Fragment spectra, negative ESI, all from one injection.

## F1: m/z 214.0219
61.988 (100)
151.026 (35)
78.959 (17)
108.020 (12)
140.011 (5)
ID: Best ion formula, uncertain: C5H4N5O5-. Confidence 0.78. It comes off at 2.2 min. Energy setting: 35.
Fragment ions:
108.020 C4H2N3O-

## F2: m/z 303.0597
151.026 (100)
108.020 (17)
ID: Composition C10H7N8O4-; not identified further. Confidence 0.95. It comes off at 2.3 min. Energy setting: 35.
Fragment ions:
108.020 C4H2N3O-
151.026 C5H3N4O2-

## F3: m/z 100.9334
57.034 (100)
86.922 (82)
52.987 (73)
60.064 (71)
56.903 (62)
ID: Unassigned. It comes off at 2.7 min. Energy setting: 35.

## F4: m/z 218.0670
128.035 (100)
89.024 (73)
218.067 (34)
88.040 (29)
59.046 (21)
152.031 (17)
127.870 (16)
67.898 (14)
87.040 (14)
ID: Composition C8H12NO6-; not identified further. Class: Carboxylic acids and derivatives. Confidence 1.00. It comes off at 3.3 min. Energy setting: 35.
Fragment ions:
88.040 C3H6NO2-
89.024 C3H5O3-
128.035 C5H6NO3-
218.067 C8H12NO6- (precursor)

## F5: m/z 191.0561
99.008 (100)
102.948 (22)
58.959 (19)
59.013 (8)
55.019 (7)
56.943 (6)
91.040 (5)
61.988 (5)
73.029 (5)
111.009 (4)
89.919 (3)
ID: Composition C7H11O6-; not identified further. Confidence 1.00. It comes off at 3.7 min. Energy setting: 35.
Fragment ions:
55.019 C3H3O-
59.013 C2H3O2-
73.029 C3H5O2-
91.040 C3H7O3-
99.008 C4H3O3-

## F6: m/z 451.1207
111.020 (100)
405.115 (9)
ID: Composition C16H23N2O13-; not identified further. Class: Pyrimidine nucleosides. Confidence 0.99. It comes off at 4.0 min. Energy setting: 35.
Fragment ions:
111.020 C4H3N2O2-
405.115 C15H21N2O11-

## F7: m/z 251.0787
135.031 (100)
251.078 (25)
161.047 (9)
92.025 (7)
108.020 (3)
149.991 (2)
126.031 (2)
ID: Level 2: Deoxyinosine | C10H12N4O4 | [M-H]- | O=c1[nH]cnc2c1ncn2C1CC(O)C(CO)O1. (Nucleosides, nucleotides, and analogues > Purine nucleosides). It comes off at 4.1 min. Energy setting: 35.
Fragment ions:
92.025 C4H2N3-
108.020 C4H2N3O-
126.031 C4H4N3O2-
135.031 C5H3N4O-
161.047 C7H5N4O-
251.078 C10H11N4O4- (precursor)

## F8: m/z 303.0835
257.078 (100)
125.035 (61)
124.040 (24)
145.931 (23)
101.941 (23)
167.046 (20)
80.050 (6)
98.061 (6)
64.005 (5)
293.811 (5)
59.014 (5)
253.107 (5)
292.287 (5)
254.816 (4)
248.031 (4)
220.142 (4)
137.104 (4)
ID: Composition C11H15N2O8-; not identified further. Class: Pyrimidine nucleosides. Confidence 1.00. It comes off at 4.1 min. Energy setting: 35.
Fragment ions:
59.014 C2H3O2-
80.050 C5H6N-
98.061 C5H8NO-
124.040 C6H6NO2-
125.035 C5H5N2O2-
167.046 C7H7N2O3-
257.078 C10H13N2O6-

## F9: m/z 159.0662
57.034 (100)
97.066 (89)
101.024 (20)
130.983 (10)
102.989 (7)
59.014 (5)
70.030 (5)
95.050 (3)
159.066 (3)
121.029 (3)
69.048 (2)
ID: Composition C7H11O4-; not identified further. Confidence 0.99. It comes off at 4.5 min. Energy setting: 35.
Fragment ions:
57.034 C3H5O-
59.014 C2H3O2-
97.066 C6H9O-
101.024 C4H5O3-
159.066 C7H11O4- (precursor)

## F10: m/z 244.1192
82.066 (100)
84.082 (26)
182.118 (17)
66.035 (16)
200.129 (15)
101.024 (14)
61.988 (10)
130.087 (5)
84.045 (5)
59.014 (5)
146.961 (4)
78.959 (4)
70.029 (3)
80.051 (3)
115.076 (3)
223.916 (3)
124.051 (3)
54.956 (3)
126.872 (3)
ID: Composition C11H18NO5-; not identified further. Class: Carboxylic acids and derivatives. Confidence 0.99. It comes off at 4.6 min. Energy setting: 35.
Fragment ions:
59.014 C2H3O2-
66.035 C4H4N-
82.066 C5H8N-
84.045 C4H6NO-
84.082 C5H10N-
101.024 C4H5O3-
130.087 C6H12NO2-
182.118 C10H16NO2-
200.129 C10H18NO3-

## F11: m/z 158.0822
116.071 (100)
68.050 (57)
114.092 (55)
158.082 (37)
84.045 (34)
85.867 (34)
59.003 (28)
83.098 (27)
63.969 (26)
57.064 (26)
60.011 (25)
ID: Composition C7H12NO3-; not identified further. Confidence 1.00. It comes off at 4.7 min. Energy setting: 35.
Fragment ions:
68.050 C4H6N-
84.045 C4H6NO-
114.092 C6H12NO-
116.071 C5H10NO2-
158.082 C7H12NO3- (precursor)

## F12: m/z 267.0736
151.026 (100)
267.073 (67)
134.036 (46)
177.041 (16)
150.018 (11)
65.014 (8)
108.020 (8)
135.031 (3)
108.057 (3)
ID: Ion C10H11N4O5-, likely [M-H]- of C10H12N4O5; structure open. Class: Purine nucleosides. Confidence 1.00. It comes off at 4.8 min. Energy setting: 35.
Fragment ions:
65.014 C3HN2-
108.020 C4H2N3O-
134.036 C6H4N3O-
151.026 C5H3N4O2-
177.041 C7H5N4O2-
267.073 C10H11N4O5- (precursor)
Possible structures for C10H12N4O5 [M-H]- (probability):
O=c1[nH]c2cn(C3CC(O)C(CO)O3)c(=O)nc2[nH]1, p=0.13
O=c1[nH]c(=O)c2ncn(C3CC(O)C(CO)O3)c2[nH]1, p=0.09
O=c1ncc2[nH]c(=O)n(C3CC(O)C(CO)O3)c2[nH]1, p=0.08
O=c1[nH]c(=O)n(C2CC(O)C(CO)O2)c2nc[nH]c12, p=0.08
O=c1[nH]c2ncn(C3CC(O)C(CO)O3)c(=O)c2[nH]1, p=0.08
something else, p=0.54

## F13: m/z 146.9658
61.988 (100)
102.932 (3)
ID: Not annotated. It comes off at 4.8 min. Energy setting: 35.

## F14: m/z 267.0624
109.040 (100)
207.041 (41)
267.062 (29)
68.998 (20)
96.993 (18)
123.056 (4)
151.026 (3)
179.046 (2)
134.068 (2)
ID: Best ion formula, uncertain: C11H11N2O6-. Confidence 0.71. It comes off at 4.9 min. Energy setting: 35.
Fragment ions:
68.998 C3HO2-
96.993 C4HO3-
109.040 C5H5N2O-
207.041 C9H7N2O4-
267.062 C11H11N2O6- (precursor)

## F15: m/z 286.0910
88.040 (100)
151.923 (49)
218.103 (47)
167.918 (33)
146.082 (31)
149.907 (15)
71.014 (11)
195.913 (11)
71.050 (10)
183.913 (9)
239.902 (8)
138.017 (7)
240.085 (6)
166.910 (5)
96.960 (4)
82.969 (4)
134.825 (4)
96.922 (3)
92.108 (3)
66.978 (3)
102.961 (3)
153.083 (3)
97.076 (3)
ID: Composition C10H17NNaO7-; not identified further. Class: Carboxylic acids and derivatives. This ion alone may not settle the call. Confidence 0.98. It comes off at 5.0 min. Energy setting: 35.
Fragment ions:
71.014 C3H3O2-
71.050 C4H7O-
88.040 C3H6NO2-
138.017 C4H5NNaO3-
146.082 C6H12NO3-
218.103 C9H16NO5-
240.085 C9H15NNaO5-

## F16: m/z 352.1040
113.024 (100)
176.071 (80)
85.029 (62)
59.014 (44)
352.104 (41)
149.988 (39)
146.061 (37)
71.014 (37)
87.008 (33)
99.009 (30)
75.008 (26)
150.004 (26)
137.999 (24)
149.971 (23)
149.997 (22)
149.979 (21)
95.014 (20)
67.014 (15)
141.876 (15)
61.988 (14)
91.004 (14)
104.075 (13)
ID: Composition C16H18NO8-; not identified further. Confidence 0.99. It comes off at 5.0 min. Energy setting: 35.
Fragment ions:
59.014 C2H3O2-
71.014 C3H3O2-
75.008 C2H3O3-
85.029 C4H5O2-
87.008 C3H3O3-
91.004 C2H3O4-
95.014 C5H3O2-
99.009 C4H3O3-
113.024 C5H5O3-
146.061 C9H8NO-
150.004 C3H4NO6-
176.071 C10H10NO2-
352.104 C16H18NO8- (precursor)

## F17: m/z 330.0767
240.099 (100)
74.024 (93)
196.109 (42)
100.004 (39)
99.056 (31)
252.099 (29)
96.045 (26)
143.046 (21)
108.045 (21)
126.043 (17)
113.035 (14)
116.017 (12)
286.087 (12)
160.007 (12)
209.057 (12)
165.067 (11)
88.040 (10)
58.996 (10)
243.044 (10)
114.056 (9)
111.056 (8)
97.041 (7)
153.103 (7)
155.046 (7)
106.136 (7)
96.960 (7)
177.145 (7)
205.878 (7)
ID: Ion C12H16N3O6S-, likely [M-H]- of C12H17N3O6S; structure open. Class: Carboxylic acids and derivatives. Confidence 0.97. It comes off at 5.0 min. Energy setting: 35.
Fragment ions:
58.996 C2H3S-
74.024 C2H4NO2-
88.040 C3H6NO2-
96.045 C5H6NO-
96.960 HO4S-
97.041 C4H5N2O-
99.056 C4H7N2O-
100.004 C3H2NO3-
108.045 C6H6NO-
111.056 C5H7N2O-
113.035 C4H5N2O2-
114.056 C5H8NO2-
116.017 C4H6NOS-
126.043 C5H6N2O2-•
143.046 C5H7N2O3-
153.103 C8H13N2O-
155.046 C6H7N2O3-
160.007 C5H6NO3S-
165.067 C8H9N2O2-
196.109 C9H14N3O2-
209.057 C9H9N2O4-
240.099 C10H14N3O4-
243.044 C9H11N2O4S-
252.099 C11H14N3O4-
286.087 C11H16N3O4S-

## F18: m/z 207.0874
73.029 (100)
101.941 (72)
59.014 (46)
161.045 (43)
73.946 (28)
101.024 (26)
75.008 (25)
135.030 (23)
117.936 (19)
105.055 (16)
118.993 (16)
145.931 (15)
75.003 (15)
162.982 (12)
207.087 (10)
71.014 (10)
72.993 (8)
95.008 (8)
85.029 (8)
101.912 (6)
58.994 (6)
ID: Composition C8H15O6-; not identified further. Confidence 0.94. It comes off at 5.0 min. Energy setting: 35.
Fragment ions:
59.014 C2H3O2-
71.014 C3H3O2-
72.993 C2HO3-
73.029 C3H5O2-
75.008 C2H3O3-
85.029 C4H5O2-
101.024 C4H5O3-
105.055 C4H9O3-
135.030 C4H7O5-
161.045 C6H9O5-
207.087 C8H15O6- (precursor)

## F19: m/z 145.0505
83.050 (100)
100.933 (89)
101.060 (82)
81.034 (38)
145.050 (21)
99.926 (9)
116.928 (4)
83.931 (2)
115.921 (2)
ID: Composition C6H9O4-; not identified further. Class: Fatty Acyls. Confidence 1.00. It comes off at 5.3 min. Energy setting: 35.
Fragment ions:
81.034 C5H5O-
83.050 C5H7O-
101.060 C5H9O2-
145.050 C6H9O4- (precursor)

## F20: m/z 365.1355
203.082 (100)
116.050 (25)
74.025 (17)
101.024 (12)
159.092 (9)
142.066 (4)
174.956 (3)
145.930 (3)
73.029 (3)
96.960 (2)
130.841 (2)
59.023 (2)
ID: Ion C17H21N2O7-, likely [M-H]- of C17H22N2O7; structure open. Class: Carboxylic acids and derivatives. Confidence 0.95. It comes off at 5.4 min. Energy setting: 35.
Fragment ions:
74.025 C2H4NO2-
101.024 C4H5O3-
116.050 C8H6N-
142.066 C10H8N-
159.092 C10H11N2-
203.082 C11H11N2O2-
Possible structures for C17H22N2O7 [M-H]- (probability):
1-beta-D-Glucopyranosyl-L-tryptophan, NC(Cc1cn(C2OC(CO)C(O)C(O)C2O)c2ccccc12)C(=O)O, p=0.07
N-(1-Deoxy-1-fructosyl)tryptophan, O=C(O)C(Cc1c[nH]c2ccccc12)NCC1(O)OC(CO)C(O)C1O, p=0.05
NC(Cc1c[nH]c2ccccc12)C(=O)OCC1OC(O)C(O)C(O)C1O, p=0.05
NC(Cc1c[nH]c2ccccc12)C(=O)OCC1OC(O)(CO)C(O)C1O, p=0.03
NC(Cc1c[nH]c2ccccc12)C(=O)OC1C(O)OC(CO)C(O)C1O, p=0.03
something else, p=0.77

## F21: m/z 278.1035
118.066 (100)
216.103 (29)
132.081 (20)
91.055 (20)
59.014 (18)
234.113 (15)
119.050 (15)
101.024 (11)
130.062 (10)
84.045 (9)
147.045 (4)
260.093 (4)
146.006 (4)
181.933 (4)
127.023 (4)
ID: Ion C14H16NO5-, likely [M-H]- of C14H17NO5; structure open. Confidence 0.96. It comes off at 5.4 min. Energy setting: 35.
Fragment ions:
59.014 C2H3O2-
84.045 C4H6NO-
91.055 C7H7-
101.024 C4H5O3-
118.066 C8H8N-
119.050 C8H7O-
132.081 C9H10N-
147.045 C9H7O2-
216.103 C13H14NO2-
234.113 C13H16NO3-
260.093 C14H14NO4-
Possible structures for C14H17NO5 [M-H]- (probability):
O=C(O)C(Cc1ccccc1)N1CC(O)CC1C(=O)O (in silico), p=0.13
2-[[3-(carboxymethyl)morpholin-4-yl]methyl]benzoic acid, O=C(O)CC1COCCN1Cc1ccccc1C(=O)O, p=0.05
something else, p=0.82

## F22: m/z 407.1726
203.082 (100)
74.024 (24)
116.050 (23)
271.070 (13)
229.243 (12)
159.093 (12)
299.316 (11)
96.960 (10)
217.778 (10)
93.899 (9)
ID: Composition C22H23N4O4-; not identified further. Confidence 0.99. It comes off at 5.5 min. Energy setting: 35.
Fragment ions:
74.024 C2H4NO2-
116.050 C8H6N-
159.093 C10H11N2-
203.082 C11H11N2O2-

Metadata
Species: Homo sapiens
Instrument: Thermo Fusion Tribrid Orbitrap
Sample: treatment: none (non-IBD control); clinical group: non-IBD control; material: colon biopsy; chromatography: Reversed phase; ACQUITY UPLC CSH C18 (100 x 1 mm, 1.7 um); sample source: Biopsy; factor: Control
Study: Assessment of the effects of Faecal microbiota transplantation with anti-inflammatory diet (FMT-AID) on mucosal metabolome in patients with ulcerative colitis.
